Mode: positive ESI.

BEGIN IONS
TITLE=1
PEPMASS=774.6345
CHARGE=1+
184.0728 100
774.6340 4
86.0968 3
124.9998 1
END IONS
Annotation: C44H89NO7P+; most likely C44H88NO7P as [M+H]+. No structure assigned. Confidence 0.97. RT 12.5 min. Energy setting: 25.

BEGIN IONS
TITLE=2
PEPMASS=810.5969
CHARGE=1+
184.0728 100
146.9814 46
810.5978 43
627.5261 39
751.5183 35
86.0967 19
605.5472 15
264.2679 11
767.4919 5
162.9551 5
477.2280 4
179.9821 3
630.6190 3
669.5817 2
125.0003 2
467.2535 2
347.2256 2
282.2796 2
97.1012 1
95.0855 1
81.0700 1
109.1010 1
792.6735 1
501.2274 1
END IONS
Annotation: Fragment formulas: 146.9814 C2H5NaO4P+, 86.0967 C5H12N+. The ion is C44H86NNaO8P+. Class: Glycerophospholipids. Confidence 0.95. RT 12.5 min. Energy setting: 25.

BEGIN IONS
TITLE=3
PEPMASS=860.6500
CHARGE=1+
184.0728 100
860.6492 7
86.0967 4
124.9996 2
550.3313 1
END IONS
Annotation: Fragment formulas: 184.0728 C5H15NO4P+, 86.0967 C5H12N+. Ion formula probably C51H91NO7P+. RT 12.4 min. Energy setting: 25.

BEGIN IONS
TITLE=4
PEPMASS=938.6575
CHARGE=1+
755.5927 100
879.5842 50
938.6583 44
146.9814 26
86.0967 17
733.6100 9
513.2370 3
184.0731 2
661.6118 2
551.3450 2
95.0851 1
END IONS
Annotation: Fragments: 755.5927 C42H85NaO7P+, 146.9814 C2H5NaO4P+. C54H94NNaO8P+; most likely C54H94NO8P as [M+Na]+. No structure assigned. Confidence 0.95. RT 12.5 min. Energy setting: 25.

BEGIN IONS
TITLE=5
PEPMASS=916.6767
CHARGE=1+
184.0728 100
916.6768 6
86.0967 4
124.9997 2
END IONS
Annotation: C54H95NO8P+; most likely C54H94NO8P as [M+H]+. No structure assigned. Confidence 0.98. RT 12.4 min. Energy setting: 25.

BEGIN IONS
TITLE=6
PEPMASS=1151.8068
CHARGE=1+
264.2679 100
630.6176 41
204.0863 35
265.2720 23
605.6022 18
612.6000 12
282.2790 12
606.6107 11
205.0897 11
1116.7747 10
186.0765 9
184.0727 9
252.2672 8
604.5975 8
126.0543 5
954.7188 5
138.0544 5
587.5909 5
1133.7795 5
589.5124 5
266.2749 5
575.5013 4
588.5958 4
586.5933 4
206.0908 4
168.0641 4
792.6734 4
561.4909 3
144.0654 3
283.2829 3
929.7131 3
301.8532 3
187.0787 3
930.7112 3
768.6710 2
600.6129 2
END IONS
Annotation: The ion is C60H115N2O18+. This ion alone may not settle the call. Confidence 0.90. RT 12.4 min. Energy setting: 25.

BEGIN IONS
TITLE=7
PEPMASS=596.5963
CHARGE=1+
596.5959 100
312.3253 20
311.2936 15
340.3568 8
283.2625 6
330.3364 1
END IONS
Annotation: Peaks explained: 340.3568 C22H46NO+, 312.3253 C20H42NO+, 311.2936 C20H39O2+, 283.2625 C18H35O2+. The ion is C38H78NO3+. Confidence 1.00. RT 12.4 min. Energy setting: 25.

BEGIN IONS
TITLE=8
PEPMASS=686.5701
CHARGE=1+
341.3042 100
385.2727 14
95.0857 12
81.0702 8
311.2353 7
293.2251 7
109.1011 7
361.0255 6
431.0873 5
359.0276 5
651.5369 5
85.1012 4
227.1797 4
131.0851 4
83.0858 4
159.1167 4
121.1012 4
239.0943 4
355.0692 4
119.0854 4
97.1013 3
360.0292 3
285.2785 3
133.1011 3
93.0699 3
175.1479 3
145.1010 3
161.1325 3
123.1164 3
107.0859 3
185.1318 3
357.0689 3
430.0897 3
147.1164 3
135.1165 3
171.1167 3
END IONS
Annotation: Assigned ions: 341.3042 C21H41O3+, 95.0857 C7H11+. Fragments are those of a diacylglycerol. Mass fits DG 18:0_22:6, C43H72O5, as [M+NH4]+. Double-bond positions are not determined. RT 12.4 min. Energy setting: 25.

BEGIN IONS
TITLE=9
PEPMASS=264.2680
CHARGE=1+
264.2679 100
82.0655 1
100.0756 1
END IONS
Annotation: The ion is C18H34N+. May be an in-source fragment. Confidence 0.99. RT 12.4 min. Energy setting: 25.

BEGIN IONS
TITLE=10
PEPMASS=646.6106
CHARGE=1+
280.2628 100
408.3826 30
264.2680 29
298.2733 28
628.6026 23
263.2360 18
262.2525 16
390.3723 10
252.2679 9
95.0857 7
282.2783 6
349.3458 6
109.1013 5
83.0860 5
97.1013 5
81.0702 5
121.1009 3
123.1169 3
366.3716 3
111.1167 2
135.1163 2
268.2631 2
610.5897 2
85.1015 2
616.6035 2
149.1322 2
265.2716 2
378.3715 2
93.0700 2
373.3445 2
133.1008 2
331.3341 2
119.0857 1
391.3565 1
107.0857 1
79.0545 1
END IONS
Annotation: Assigned ions: 408.3826 C26H50NO2+, 280.2628 C18H34NO+. The ion is C42H80NO3+. Confidence 0.92. RT 12.4 min. Energy setting: 25.

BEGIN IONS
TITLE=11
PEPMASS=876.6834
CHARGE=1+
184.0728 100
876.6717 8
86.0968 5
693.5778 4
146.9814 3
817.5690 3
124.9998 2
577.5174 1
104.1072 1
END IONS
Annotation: Fragments: 184.0728 C5H15NO4P+, 86.0968 C5H12N+. [M+H]+ of PC O-44:6, C52H94NO7P. Confidence 0.97. RT 12.4 min. Energy setting: 25.

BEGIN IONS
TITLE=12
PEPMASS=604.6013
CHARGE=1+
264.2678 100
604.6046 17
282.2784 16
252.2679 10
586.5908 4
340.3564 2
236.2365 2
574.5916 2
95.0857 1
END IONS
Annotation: Assigned ions: 282.2784 C18H36NO+, 264.2678 C18H34N+, 252.2679 C17H34N+. The ion is C40H78NO2+. Confidence 1.00. RT 12.4 min. Energy setting: 25.

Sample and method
Sample origin: Homo sapiens
Instrument: ABI Sciex 6600 TripleTOF
Strain: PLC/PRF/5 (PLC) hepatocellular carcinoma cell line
Genotype: circLARP2 knockout
Material: Cultured cells
Sample: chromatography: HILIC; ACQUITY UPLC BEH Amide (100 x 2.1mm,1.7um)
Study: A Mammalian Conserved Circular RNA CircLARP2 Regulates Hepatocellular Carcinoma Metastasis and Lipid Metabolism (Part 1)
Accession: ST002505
